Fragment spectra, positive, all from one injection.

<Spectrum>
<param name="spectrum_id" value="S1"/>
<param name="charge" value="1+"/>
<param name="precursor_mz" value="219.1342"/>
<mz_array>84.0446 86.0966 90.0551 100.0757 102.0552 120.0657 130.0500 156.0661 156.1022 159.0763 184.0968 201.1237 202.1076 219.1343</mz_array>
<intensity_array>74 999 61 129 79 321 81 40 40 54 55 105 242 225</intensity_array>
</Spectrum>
Ion C9H19N2O4+, likely [M+H]+ of C9H18N2O4; structure open. Class: Carboxylic acids and derivatives. (p = 0.96). Retention time: 0.5 min.
Peak formulas, by exact mass: 84.0446: C4H6NO+; 86.0966: C5H12N+; 90.0551: C3H8NO2+; 100.0757: C5H10NO+; 102.0552: C4H8NO2+; 120.0657: C4H10NO3+; 130.0500: C5H8NO3+; 156.0661: C7H10NO3+; 156.1022: C8H14NO2+; 159.0763: C6H11N2O3+; 184.0968: C9H14NO3+; 201.1237: C9H17N2O3+; 202.1076: C9H16NO4+; 219.1343: C9H19N2O4+ (precursor)

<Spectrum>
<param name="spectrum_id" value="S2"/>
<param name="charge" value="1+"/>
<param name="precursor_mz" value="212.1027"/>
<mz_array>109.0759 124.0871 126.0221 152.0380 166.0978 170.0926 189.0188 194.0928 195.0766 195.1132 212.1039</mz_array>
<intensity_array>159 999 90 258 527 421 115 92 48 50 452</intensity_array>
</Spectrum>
Ion C9H14N3O3+, likely [M+H]+ of C9H13N3O3; structure open. Class: Carboxylic acids and derivatives. (p = 0.83). Retention time: 0.5 min.
Candidates for C9H13N3O3 [M+H]+, with the chance of each: 34% N-Acetyl-1-methyl-histidine, CC(=O)NC(Cc1cn(C)cn1)C(=O)O; 4% N-Acetyl-3-methylhistidine, CC(=O)NC(Cc1cncn1C)C(=O)O; 62% other
Peak formulas, by exact mass: 109.0759: C6H9N2+; 124.0871: C6H10N3+; 166.0978: C8H12N3O+; 170.0926: C7H12N3O2+; 194.0928: C9H12N3O2+; 195.0766: C9H11N2O3+; 212.1039: C9H14N3O3+ (precursor)

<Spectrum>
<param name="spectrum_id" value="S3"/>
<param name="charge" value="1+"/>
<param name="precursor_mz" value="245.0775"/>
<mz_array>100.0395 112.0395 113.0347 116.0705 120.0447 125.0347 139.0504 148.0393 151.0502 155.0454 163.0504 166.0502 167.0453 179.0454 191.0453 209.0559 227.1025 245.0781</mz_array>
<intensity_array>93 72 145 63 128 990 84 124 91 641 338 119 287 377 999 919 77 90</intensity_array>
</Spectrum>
[M+H]+, C9H12N2O6, OCC1OC(c2cnc(O)nc2O)C(O)C1O, Pseudouridine [level 2] No standard was run, so an isomer is possible. Compound class: Nucleoside and nucleotide analogues. Retention time: 0.5 min.
Peak formulas, by exact mass: 100.0395: C4H6NO2+; 112.0395: C5H6NO2+; 120.0447: C7H6NO+; 125.0347: C5H5N2O2+; 139.0504: C6H7N2O2+; 148.0393: C8H6NO2+; 151.0502: C7H7N2O2+; 155.0454: C6H7N2O3+; 163.0504: C8H7N2O2+; 166.0502: C8H8NO3+; 167.0453: C7H7N2O3+; 179.0454: C8H7N2O3+; 191.0453: C9H7N2O3+; 209.0559: C9H9N2O4+; 245.0781: C9H13N2O6+ (precursor)

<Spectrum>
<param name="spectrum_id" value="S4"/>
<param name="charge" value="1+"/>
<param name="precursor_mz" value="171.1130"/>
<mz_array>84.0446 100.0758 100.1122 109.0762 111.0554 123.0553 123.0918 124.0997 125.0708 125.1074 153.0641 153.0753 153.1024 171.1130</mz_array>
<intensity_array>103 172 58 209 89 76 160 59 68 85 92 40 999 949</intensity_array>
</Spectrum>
Composition C8H15N2O2+; not identified further. (p = 0.99). Retention time: 0.6 min.
Peak formulas, by exact mass: 84.0446: C4H6NO+; 100.0758: C5H10NO+; 100.1122: C6H14N+; 109.0762: C6H9N2+; 111.0554: C5H7N2O+; 123.0553: C6H7N2O+; 123.0918: C7H11N2+; 125.0708: C6H9N2O+; 125.1074: C7H13N2+; 153.1024: C8H13N2O+; 171.1130: C8H15N2O2+ (precursor)

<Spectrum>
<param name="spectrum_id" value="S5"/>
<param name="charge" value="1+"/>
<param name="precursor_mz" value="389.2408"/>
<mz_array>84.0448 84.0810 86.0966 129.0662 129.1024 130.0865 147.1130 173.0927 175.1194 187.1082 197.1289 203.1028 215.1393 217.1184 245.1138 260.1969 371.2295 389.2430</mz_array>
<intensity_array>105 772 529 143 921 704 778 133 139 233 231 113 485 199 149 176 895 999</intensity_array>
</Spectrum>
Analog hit: glutaminylleucyllysine | CC(C)CC(NC(=O)C(N)CCC(N)=O)C(=O)NC(CCCCN)C(=O)O | [M+H]+ | delta +0.9840 | +O -HN. Likely C17H32N4O6, observed as [M+H]+. Treat the relationship as a lead only. Retention time: 0.6 min.
Peak formulas, by exact mass: 84.0448: C4H6NO+; 84.0810: C5H10N+; 86.0966: C5H12N+; 129.0662: C5H9N2O2+; 129.1024: C6H13N2O+; 130.0865: C6H12NO2+; 147.1130: C6H15N2O2+; 175.1194: C6H15N4O2+; 187.1082: C8H15N2O3+; 197.1289: C10H17N2O2+; 215.1393: C10H19N2O3+; 260.1969: C12H26N3O3+; 371.2295: C17H31N4O5+; 389.2430: C17H33N4O6+ (precursor)

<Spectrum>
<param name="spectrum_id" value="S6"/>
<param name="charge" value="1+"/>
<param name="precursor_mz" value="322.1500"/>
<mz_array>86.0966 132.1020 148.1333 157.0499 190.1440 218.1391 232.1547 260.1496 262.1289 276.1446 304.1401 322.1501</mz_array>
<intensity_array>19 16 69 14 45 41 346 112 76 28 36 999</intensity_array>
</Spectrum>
Tentative composition C13H24NO8+. (p = 0.54). Retention time: 0.6 min.
Candidates for C13H23NO8 [M+H]+, with the chance of each: 14% CN(C)CCCOCCOC(=O)CC(O)(CC(=O)O)C(=O)O (in silico); 86% other
Peak formulas, by exact mass: 86.0966: C5H12N+; 132.1020: C6H14NO2+; 148.1333: C7H18NO2+; 157.0499: C7H9O4+; 190.1440: C9H20NO3+; 218.1391: C10H20NO4+; 232.1547: C11H22NO4+; 260.1496: C12H22NO5+; 262.1289: C11H20NO6+; 276.1446: C12H22NO6+; 304.1401: C13H22NO7+; 322.1501: C13H24NO8+ (precursor)

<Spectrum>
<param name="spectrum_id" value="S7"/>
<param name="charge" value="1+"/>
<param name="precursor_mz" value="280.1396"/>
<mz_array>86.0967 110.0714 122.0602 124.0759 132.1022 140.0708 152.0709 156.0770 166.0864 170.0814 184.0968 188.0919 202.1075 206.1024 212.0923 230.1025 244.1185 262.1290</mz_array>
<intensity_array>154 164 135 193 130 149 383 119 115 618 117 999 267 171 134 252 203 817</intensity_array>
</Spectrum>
Ion C11H22NO7+, likely [M+H]+ of C11H21NO7; structure open. (p = 0.98). Retention time: 0.6 min.
Peak formulas, by exact mass: 86.0967: C5H12N+; 122.0602: C7H8NO+; 124.0759: C7H10NO+; 132.1022: C6H14NO2+; 140.0708: C7H10NO2+; 152.0709: C8H10NO2+; 166.0864: C9H12NO2+; 170.0814: C8H12NO3+; 184.0968: C9H14NO3+; 188.0919: C8H14NO4+; 202.1075: C9H16NO4+; 206.1024: C8H16NO5+; 212.0923: C10H14NO4+; 230.1025: C10H16NO5+; 244.1185: C11H18NO5+; 262.1290: C11H20NO6+

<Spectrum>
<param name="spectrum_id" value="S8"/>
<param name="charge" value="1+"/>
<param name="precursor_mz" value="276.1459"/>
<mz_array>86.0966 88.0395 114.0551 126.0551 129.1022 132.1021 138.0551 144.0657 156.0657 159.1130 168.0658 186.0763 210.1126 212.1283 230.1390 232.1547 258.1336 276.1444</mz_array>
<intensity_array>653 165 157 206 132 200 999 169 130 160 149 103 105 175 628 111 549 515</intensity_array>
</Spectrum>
Composition C12H22NO6+; not identified further. (p = 1.00). Retention time: 0.6 min.
Candidates for C12H23NO7 [M+H-H2O]+, with the chance of each: 24% CC(C)CC(NC(C=O)C(O)C(O)C(O)CO)C(=O)O; 6% CC(C)CC(NCC(=O)C(O)C(O)C(O)CO)C(=O)O; 70% other
Peak formulas, by exact mass: 86.0966: C5H12N+; 88.0395: C3H6NO2+; 114.0551: C5H8NO2+; 126.0551: C6H8NO2+; 132.1021: C6H14NO2+; 138.0551: C7H8NO2+; 144.0657: C6H10NO3+; 156.0657: C7H10NO3+; 186.0763: C8H12NO4+; 210.1126: C11H16NO3+; 212.1283: C11H18NO3+; 230.1390: C11H20NO4+; 232.1547: C11H22NO4+; 258.1336: C12H20NO5+; 276.1444: C12H22NO6+ (precursor)

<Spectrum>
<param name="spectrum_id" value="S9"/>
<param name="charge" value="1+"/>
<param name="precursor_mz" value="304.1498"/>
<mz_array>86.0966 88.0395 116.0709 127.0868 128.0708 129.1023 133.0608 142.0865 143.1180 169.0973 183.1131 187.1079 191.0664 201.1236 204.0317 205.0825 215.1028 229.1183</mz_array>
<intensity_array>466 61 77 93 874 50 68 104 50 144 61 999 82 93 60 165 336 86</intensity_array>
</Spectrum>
Ion C12H22N3O6+, likely [M+H]+ of C12H21N3O6; structure open. (p = 0.96). Retention time: 0.7 min.
Peak formulas, by exact mass: 86.0966: C5H12N+; 88.0395: C3H6NO2+; 116.0709: C5H10NO2+; 127.0868: C6H11N2O+; 128.0708: C6H10NO2+; 129.1023: C6H13N2O+; 133.0608: C4H9N2O3+; 142.0865: C7H12NO2+; 143.1180: C7H15N2O+; 169.0973: C8H13N2O2+; 183.1131: C9H15N2O2+; 187.1079: C8H15N2O3+; 191.0664: C6H11N2O5+; 201.1236: C9H17N2O3+; 205.0825: C7H13N2O5+; 215.1028: C9H15N2O4+; 229.1183: C10H17N2O4+

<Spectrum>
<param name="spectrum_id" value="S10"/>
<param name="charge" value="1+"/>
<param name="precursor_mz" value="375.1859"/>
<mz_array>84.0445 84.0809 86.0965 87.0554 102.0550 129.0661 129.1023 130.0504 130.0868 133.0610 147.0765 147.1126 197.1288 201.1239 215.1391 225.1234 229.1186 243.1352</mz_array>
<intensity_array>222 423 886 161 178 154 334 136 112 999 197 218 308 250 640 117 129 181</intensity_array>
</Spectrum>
Ion C15H27N4O7+, likely [M+H]+ of C15H26N4O7; structure open. Class: Polypeptides. (p = 0.95). Retention time: 0.7 min.
Candidates for C15H26N4O7 [M+H]+, with the chance of each: 10% Glu-Leu-Asn, CC(C)CC(NC(=O)C(N)CCC(=O)O)C(=O)NC(CC(N)=O)C(=O)O; 6% Glu-Ile-Asn, CCC(C)C(NC(=O)C(N)CCC(=O)O)C(=O)NC(CC(N)=O)C(=O)O; 84% other
Peak formulas, by exact mass: 84.0445: C4H6NO+; 84.0809: C5H10N+; 86.0965: C5H12N+; 87.0554: C3H7N2O+; 102.0550: C4H8NO2+; 129.0661: C5H9N2O2+; 129.1023: C6H13N2O+; 130.0504: C5H8NO3+; 130.0868: C6H12NO2+; 133.0610: C4H9N2O3+; 147.0765: C5H11N2O3+; 147.1126: C6H15N2O2+; 197.1288: C10H17N2O2+; 201.1239: C9H17N2O3+; 215.1391: C10H19N2O3+; 225.1234: C11H17N2O3+; 229.1186: C10H17N2O4+; 243.1352: C11H19N2O4+

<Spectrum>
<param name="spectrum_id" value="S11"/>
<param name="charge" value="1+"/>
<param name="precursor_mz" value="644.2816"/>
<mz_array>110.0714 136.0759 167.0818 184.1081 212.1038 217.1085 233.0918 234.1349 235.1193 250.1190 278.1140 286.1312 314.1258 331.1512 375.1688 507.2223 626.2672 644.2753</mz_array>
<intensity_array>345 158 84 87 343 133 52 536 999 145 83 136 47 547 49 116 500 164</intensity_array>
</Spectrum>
Ion C34H36F2N7O4+; neutral C34H35F2N7O4, RDBE 20; structure open. Retention time: 0.7 min.
Peak formulas, by exact mass: 110.0714: C5H8N3+; 136.0759: C8H10NO+; 167.0818: C8H11N2O2+; 184.1081: C8H14N3O2+; 217.1085: C11H13N4O+; 233.0918: C12H13N2O3+; 234.1349: C11H16N5O+; 235.1193: C11H15N4O2+; 250.1190: C12H16N3O3+; 278.1140: C13H16N3O4+; 626.2672: C34H34F2N7O3+; 644.2753: C34H36F2N7O4+ (precursor)

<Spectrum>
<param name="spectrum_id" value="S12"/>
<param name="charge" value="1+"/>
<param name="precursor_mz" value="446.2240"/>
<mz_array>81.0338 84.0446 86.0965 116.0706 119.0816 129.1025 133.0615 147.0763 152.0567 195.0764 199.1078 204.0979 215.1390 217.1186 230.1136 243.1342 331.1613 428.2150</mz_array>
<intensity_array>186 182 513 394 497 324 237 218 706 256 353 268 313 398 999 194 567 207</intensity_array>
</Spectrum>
Ion C18H32N5O8+, likely [M+H]+ of C18H31N5O8; structure open. Class: Carboxylic acids and derivatives. (p = 0.92). Retention time: 0.7 min.
Candidates for C18H31N5O8 [M+H]+, with the chance of each: 19% CC(O)C(N)C(=O)NC(CCC(N)=O)C(=O)NC(C(=O)N1CCCC1C(=O)O)C(C)O (in silico); 81% other
Peak formulas, by exact mass: 81.0338: C5H5O+; 84.0446: C4H6NO+; 86.0965: C5H12N+; 116.0706: C5H10NO2+; 119.0816: C4H11N2O2+; 129.1025: C6H13N2O+; 133.0615: C4H9N2O3+; 147.0763: C5H11N2O3+; 152.0567: C5H6N5O+; 195.0764: C9H11N2O3+; 199.1078: C9H15N2O3+; 204.0979: C7H14N3O4+; 215.1390: C10H19N2O3+; 217.1186: C9H17N2O4+; 230.1136: C9H16N3O4+; 243.1342: C11H19N2O4+; 331.1613: C13H23N4O6+; 428.2150: C18H30N5O7+

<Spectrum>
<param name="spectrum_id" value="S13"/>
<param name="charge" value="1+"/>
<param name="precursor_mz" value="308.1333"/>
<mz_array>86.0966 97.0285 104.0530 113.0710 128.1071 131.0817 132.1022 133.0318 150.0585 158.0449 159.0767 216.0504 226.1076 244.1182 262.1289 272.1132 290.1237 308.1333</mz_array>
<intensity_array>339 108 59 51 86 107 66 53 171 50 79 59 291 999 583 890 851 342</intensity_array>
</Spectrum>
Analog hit: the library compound | CC(C)CC(NC(C=O)C(O)C(O)C(O)CO)C(=O)O | [M+H]+ | delta +13.9793 | +O -H2. So [M+H]+ of C12H21NO8. The scaffold is a hypothesis. Retention time: 0.7 min.
Peak formulas, by exact mass: 86.0966: C5H12N+; 97.0285: C5H5O2+; 128.1071: C7H14NO+; 132.1022: C6H14NO2+; 158.0449: C6H8NO4+; 226.1076: C11H16NO4+; 244.1182: C11H18NO5+; 262.1289: C11H20NO6+; 272.1132: C12H18NO6+; 290.1237: C12H20NO7+; 308.1333: C12H22NO8+ (precursor)

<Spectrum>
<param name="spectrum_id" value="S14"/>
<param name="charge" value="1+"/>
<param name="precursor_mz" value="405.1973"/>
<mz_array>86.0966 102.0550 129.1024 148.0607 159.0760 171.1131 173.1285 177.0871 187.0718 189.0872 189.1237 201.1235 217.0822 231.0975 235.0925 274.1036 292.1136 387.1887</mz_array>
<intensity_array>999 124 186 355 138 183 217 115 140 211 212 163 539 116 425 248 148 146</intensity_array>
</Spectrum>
Ion C16H29N4O8+, likely [M+H]+ of C16H28N4O8; structure open. Class: Polypeptides. (p = 0.99). Retention time: 0.7 min.
Candidates for C16H28N4O8 [M+H]+, with the chance of each: 13% CC(C)CC(N)C(=O)NCC(=O)NC(CO)C(=O)NC(CCC(=O)O)C(=O)O; 87% other
Peak formulas, by exact mass: 86.0966: C5H12N+; 102.0550: C4H8NO2+; 129.1024: C6H13N2O+; 148.0607: C5H10NO4+; 159.0760: C6H11N2O3+; 171.1131: C8H15N2O2+; 173.1285: C8H17N2O2+; 177.0871: C6H13N2O4+; 187.0718: C7H11N2O4+; 189.0872: C7H13N2O4+; 189.1237: C8H17N2O3+; 201.1235: C9H17N2O3+; 217.0822: C8H13N2O5+; 231.0975: C9H15N2O5+; 235.0925: C8H15N2O6+; 274.1036: C10H16N3O6+; 292.1136: C10H18N3O7+; 387.1887: C16H27N4O7+

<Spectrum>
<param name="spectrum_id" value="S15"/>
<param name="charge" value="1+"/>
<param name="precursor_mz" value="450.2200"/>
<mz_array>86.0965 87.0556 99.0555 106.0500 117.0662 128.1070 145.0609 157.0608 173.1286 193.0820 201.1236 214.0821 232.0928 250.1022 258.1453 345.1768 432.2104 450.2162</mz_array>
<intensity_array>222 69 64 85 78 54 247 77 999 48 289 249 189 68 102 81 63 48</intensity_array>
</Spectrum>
Ion C17H32N5O9+, likely [M+H]+ of C17H31N5O9; structure open. Class: Polypeptides. (p = 1.00). Retention time: 0.7 min.
Candidates for C17H31N5O9 [M+H]+, with the chance of each: 8% CCC(C)C(N)C(=O)NC(CO)C(=O)NCC(=O)NC(CO)C(=O)NC(CO)C(=O)O; 8% CC(C)CC(NC(=O)C(N)CO)C(=O)NCC(=O)NC(CO)C(=O)NC(CO)C(=O)O (in silico); 84% other
Peak formulas, by exact mass: 86.0965: C5H12N+; 87.0556: C3H7N2O+; 99.0555: C4H7N2O+; 106.0500: C3H8NO3+; 117.0662: C4H9N2O2+; 128.1070: C7H14NO+; 145.0609: C5H9N2O3+; 157.0608: C6H9N2O3+; 173.1286: C8H17N2O2+; 193.0820: C6H13N2O5+; 201.1236: C9H17N2O3+; 214.0821: C8H12N3O4+; 232.0928: C8H14N3O5+; 258.1453: C11H20N3O4+; 345.1768: C14H25N4O6+; 432.2104: C17H30N5O8+; 450.2162: C17H32N5O9+ (precursor)

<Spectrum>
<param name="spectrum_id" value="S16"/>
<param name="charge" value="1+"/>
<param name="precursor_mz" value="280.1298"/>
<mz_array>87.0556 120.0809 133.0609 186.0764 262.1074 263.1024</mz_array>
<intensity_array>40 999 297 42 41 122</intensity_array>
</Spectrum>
Composition C13H18N3O4+; not identified further. Class: Carboxylic acids and derivatives. (p = 1.00). Retention time: 0.8 min.
Peak formulas, by exact mass: 87.0556: C3H7N2O+; 120.0809: C8H10N+; 133.0609: C4H9N2O3+; 186.0764: C8H12NO4+; 263.1024: C13H15N2O4+

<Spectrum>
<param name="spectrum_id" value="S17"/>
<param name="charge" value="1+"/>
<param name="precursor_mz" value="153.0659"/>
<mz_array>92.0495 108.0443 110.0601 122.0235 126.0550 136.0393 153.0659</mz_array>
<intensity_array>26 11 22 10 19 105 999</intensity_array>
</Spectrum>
Best structure, with high confidence: N1-Methyl-2-pyridone-5-carboxamide, Cn1cc(C(N)=O)ccc1=O (C7H8N2O2, [M+H]+). Class: Pyridines and derivatives. (p = 0.95). Retention time: 0.8 min.
Candidates for C7H8N2O2 [M+H]+, with the chance of each: 95% N1-Methyl-2-pyridone-5-carboxamide, Cn1cc(C(N)=O)ccc1=O; 5% other
Peak formulas, by exact mass: 92.0495: C6H6N+; 108.0443: C6H6NO+; 110.0601: C6H8NO+; 122.0235: C6H4NO2+; 126.0550: C6H8NO2+; 136.0393: C7H6NO2+; 153.0659: C7H9N2O2+ (precursor)

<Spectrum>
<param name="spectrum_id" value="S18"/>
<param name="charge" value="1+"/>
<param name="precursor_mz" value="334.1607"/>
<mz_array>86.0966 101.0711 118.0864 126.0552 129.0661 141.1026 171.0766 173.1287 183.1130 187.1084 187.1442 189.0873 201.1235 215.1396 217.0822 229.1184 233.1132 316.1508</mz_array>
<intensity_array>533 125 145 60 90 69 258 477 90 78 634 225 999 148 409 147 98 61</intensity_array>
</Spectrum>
Ion C13H24N3O7+, likely [M+H]+ of C13H23N3O7; structure open. (p = 0.96). Retention time: 0.8 min.
Peak formulas, by exact mass: 86.0966: C5H12N+; 101.0711: C4H9N2O+; 118.0864: C5H12NO2+; 126.0552: C6H8NO2+; 129.0661: C5H9N2O2+; 141.1026: C7H13N2O+; 171.0766: C7H11N2O3+; 173.1287: C8H17N2O2+; 183.1130: C9H15N2O2+; 187.1084: C8H15N2O3+; 187.1442: C9H19N2O2+; 189.0873: C7H13N2O4+; 201.1235: C9H17N2O3+; 215.1396: C10H19N2O3+; 217.0822: C8H13N2O5+; 229.1184: C10H17N2O4+; 233.1132: C9H17N2O5+; 316.1508: C13H22N3O6+

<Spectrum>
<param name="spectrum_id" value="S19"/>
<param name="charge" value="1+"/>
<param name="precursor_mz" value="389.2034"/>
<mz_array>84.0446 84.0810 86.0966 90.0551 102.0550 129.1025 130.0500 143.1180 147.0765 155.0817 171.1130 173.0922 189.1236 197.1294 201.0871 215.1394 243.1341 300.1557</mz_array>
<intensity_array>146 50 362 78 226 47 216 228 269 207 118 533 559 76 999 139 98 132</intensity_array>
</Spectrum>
Ion C16H29N4O7+, likely [M+H]+ of C16H28N4O7; structure open. Class: Polypeptides. (p = 0.99). Retention time: 0.8 min.
Peak formulas, by exact mass: 84.0446: C4H6NO+; 84.0810: C5H10N+; 86.0966: C5H12N+; 90.0551: C3H8NO2+; 102.0550: C4H8NO2+; 129.1025: C6H13N2O+; 130.0500: C5H8NO3+; 143.1180: C7H15N2O+; 147.0765: C5H11N2O3+; 155.0817: C7H11N2O2+; 171.1130: C8H15N2O2+; 173.0922: C7H13N2O3+; 189.1236: C8H17N2O3+; 197.1294: C10H17N2O2+; 201.0871: C8H13N2O4+; 215.1394: C10H19N2O3+; 243.1341: C11H19N2O4+; 300.1557: C13H22N3O5+

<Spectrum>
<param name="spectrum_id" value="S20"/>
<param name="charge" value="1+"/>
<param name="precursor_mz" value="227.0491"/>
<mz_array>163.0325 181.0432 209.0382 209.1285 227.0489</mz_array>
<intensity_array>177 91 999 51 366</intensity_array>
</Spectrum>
Composition C9H11N2O3S+; not identified further. (p = 0.98). Retention time: 0.8 min.
Peak formulas, by exact mass: 163.0325: C8H7N2S+; 181.0432: C8H9N2OS+; 209.0382: C9H9N2O2S+; 227.0489: C9H11N2O3S+ (precursor)

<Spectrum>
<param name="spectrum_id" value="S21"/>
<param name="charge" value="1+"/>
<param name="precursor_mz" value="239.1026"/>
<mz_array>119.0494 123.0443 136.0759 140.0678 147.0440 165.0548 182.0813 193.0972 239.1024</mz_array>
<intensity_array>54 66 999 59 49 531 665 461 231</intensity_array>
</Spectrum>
C11H14N2O4, seen as [M+H]+. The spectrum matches Gly-Tyr, NCC(O)=NC(Cc1ccc(O)cc1)C(=O)O (MSI level 2). Class: Carboxylic acids and derivatives. Retention time: 0.8 min.
Peak formulas, by exact mass: 119.0494: C8H7O+; 123.0443: C7H7O2+; 136.0759: C8H10NO+ tyrosine immonium; 147.0440: C9H7O2+; 165.0548: C9H9O3+; 182.0813: C9H12NO3+; 193.0972: C10H13N2O2+; 239.1024: C11H15N2O4+ (precursor)

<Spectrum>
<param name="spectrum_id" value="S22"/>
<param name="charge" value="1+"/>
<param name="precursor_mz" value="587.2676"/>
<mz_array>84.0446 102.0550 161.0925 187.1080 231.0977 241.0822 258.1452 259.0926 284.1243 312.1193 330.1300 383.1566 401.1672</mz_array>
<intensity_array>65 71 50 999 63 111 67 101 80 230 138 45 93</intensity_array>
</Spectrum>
Ion C24H39N6O11+, likely [M+H]+ of C24H38N6O11; structure open. Class: Polypeptides. (p = 0.93). Retention time: 0.8 min.
Candidates for C24H38N6O11 [M+H]+, with the chance of each: 20% CC(NC(=O)C1CCCN1C(=O)C(C)NC(=O)C(C)NC(=O)C(CCC(=O)O)NC(=O)C(N)CCC(=O)O)C(=O)O (in silico); 80% other
Peak formulas, by exact mass: 84.0446: C4H6NO+; 102.0550: C4H8NO2+; 161.0925: C6H13N2O3+; 187.1080: C8H15N2O3+; 231.0977: C9H15N2O5+; 241.0822: C10H13N2O5+; 258.1452: C11H20N3O4+; 259.0926: C10H15N2O6+; 284.1243: C12H18N3O5+; 312.1193: C13H18N3O6+; 330.1300: C13H20N3O7+; 401.1672: C16H25N4O8+

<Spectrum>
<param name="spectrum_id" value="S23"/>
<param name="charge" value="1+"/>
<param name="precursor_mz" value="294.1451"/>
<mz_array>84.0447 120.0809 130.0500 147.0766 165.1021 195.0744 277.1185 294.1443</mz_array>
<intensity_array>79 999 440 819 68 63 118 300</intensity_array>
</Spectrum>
[M+H]+ of Phe-Gln (C14H19N3O4); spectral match. c1cccc(CC(N)C(=O)NC(CCC(N)=O)C(=O)O)c1. Compound class: Carboxylic acids and derivatives. Retention time: 0.8 min.
Peak formulas, by exact mass: 84.0447: C4H6NO+; 120.0809: C8H10N+ phenylalanine immonium; 130.0500: C5H8NO3+; 147.0766: C5H11N2O3+; 165.1021: C9H13N2O+; 277.1185: C14H17N2O4+; 294.1443: C14H20N3O4+ (precursor)

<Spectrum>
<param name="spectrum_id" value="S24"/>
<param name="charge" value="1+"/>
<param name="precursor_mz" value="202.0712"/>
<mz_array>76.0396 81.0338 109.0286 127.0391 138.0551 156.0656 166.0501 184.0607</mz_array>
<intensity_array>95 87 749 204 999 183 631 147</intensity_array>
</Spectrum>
Ion C8H12NO5+, likely [M+H]+ of C8H11NO5; structure open. Class: Carboxylic acids and derivatives. (p = 0.89). Retention time: 0.8 min.
Candidates for C8H11NO5 [M+H]+, with the chance of each: 11% O=C(O)CCC=CC(=O)NCC(=O)O (in silico); 89% other
Peak formulas, by exact mass: 76.0396: C2H6NO2+; 81.0338: C5H5O+; 109.0286: C6H5O2+; 127.0391: C6H7O3+; 138.0551: C7H8NO2+; 156.0656: C7H10NO3+; 166.0501: C8H8NO3+; 184.0607: C8H10NO4+

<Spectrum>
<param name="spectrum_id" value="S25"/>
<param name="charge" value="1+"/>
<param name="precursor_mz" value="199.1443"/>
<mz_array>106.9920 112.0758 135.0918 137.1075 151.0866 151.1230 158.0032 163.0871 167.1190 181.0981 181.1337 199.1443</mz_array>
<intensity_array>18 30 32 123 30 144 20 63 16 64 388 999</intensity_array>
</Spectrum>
Composition C10H19N2O2+; not identified further. (p = 0.98). Retention time: 0.9 min.
Peak formulas, by exact mass: 112.0758: C6H10NO+; 135.0918: C8H11N2+; 137.1075: C8H13N2+; 151.0866: C8H11N2O+; 151.1230: C9H15N2+; 167.1190: C9H15N2O+; 181.1337: C10H17N2O+; 199.1443: C10H19N2O2+ (precursor)

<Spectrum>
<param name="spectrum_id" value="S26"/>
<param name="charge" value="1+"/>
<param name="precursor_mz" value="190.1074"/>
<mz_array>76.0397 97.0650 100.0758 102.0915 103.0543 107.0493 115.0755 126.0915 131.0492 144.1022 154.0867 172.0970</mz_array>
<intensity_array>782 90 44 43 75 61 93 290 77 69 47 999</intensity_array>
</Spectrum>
Composition C8H16NO4+; not identified further. Class: Carboxylic acids and derivatives. (p = 1.00). Retention time: 0.9 min.
Peak formulas, by exact mass: 76.0397: C2H6NO2+; 97.0650: C6H9O+; 100.0758: C5H10NO+; 102.0915: C5H12NO+; 107.0493: C7H7O+; 115.0755: C6H11O2+; 126.0915: C7H12NO+; 144.1022: C7H14NO2+; 154.0867: C8H12NO2+; 172.0970: C8H14NO3+

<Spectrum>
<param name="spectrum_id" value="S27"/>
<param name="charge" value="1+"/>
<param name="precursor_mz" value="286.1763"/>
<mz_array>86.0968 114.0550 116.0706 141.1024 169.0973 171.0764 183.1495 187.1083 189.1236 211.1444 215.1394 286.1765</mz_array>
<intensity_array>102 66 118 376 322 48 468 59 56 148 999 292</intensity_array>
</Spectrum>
Ion C13H24N3O4+, likely [M+H]+ of C13H23N3O4; structure open. (p = 0.94). Retention time: 0.9 min.
Peak formulas, by exact mass: 86.0968: C5H12N+; 114.0550: C5H8NO2+; 116.0706: C5H10NO2+; 141.1024: C7H13N2O+; 169.0973: C8H13N2O2+; 171.0764: C7H11N2O3+; 183.1495: C10H19N2O+; 187.1083: C8H15N2O3+; 189.1236: C8H17N2O3+; 211.1444: C11H19N2O2+; 215.1394: C10H19N2O3+; 286.1765: C13H24N3O4+ (precursor)

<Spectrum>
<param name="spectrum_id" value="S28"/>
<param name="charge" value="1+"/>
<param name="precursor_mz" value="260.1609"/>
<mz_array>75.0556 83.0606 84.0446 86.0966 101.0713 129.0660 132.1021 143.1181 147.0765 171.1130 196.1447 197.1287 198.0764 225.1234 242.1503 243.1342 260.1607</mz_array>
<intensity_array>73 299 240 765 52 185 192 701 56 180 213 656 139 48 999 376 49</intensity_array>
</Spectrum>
Ion C11H22N3O4+, likely [M+H]+ of C11H21N3O4; structure open. Class: Carboxylic acids and derivatives. (p = 0.98). Retention time: 0.9 min.
Candidates for C11H21N3O4 [M+H]+, with the chance of each: 10% Gln-Ile, CCC(C)C(NC(=O)C(N)CCC(N)=O)C(=O)O; 6% Gln-Leu, CC(C)CC(NC(=O)C(N)CCC(N)=O)C(=O)O; 84% other
Peak formulas, by exact mass: 75.0556: C2H7N2O+; 83.0606: C4H7N2+; 84.0446: C4H6NO+; 86.0966: C5H12N+; 101.0713: C4H9N2O+; 129.0660: C5H9N2O2+; 132.1021: C6H14NO2+; 143.1181: C7H15N2O+; 147.0765: C5H11N2O3+; 171.1130: C8H15N2O2+; 196.1447: C10H18N3O+; 197.1287: C10H17N2O2+; 225.1234: C11H17N2O3+; 242.1503: C11H20N3O3+; 243.1342: C11H19N2O4+; 260.1607: C11H22N3O4+ (precursor)

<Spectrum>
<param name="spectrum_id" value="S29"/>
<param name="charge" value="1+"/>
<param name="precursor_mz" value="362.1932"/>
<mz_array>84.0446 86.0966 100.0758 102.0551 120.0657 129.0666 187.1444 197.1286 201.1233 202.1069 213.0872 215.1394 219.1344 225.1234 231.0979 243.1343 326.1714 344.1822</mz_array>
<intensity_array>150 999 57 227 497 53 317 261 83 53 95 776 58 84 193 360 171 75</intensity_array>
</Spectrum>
Ion C15H28N3O7+, likely [M+H]+ of C15H27N3O7; structure open. Class: Polypeptides. (p = 0.96). Retention time: 0.9 min.
Candidates for C15H27N3O7 [M+H]+, with the chance of each: 12% Leu-Thr-Glu, CC(C)CC(N)C(=O)NC(C(=O)NC(CCC(=O)O)C(=O)O)C(C)O; 9% Ile-Thr-Glu, CCC(C)C(N)C(=O)NC(C(=O)NC(CCC(=O)O)C(=O)O)C(C)O; 79% other
Peak formulas, by exact mass: 84.0446: C4H6NO+; 86.0966: C5H12N+; 100.0758: C5H10NO+; 102.0551: C4H8NO2+; 120.0657: C4H10NO3+; 129.0666: C5H9N2O2+; 187.1444: C9H19N2O2+; 197.1286: C10H17N2O2+; 201.1233: C9H17N2O3+; 202.1069: C9H16NO4+; 213.0872: C9H13N2O4+; 215.1394: C10H19N2O3+; 219.1344: C9H19N2O4+; 225.1234: C11H17N2O3+; 231.0979: C9H15N2O5+; 243.1343: C11H19N2O4+; 326.1714: C15H24N3O5+; 344.1822: C15H26N3O6+

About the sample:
Organism: Mus musculus
MS platform: Q Exactive
Material: feces
Data set: IHCair BSH mouse fecal QE
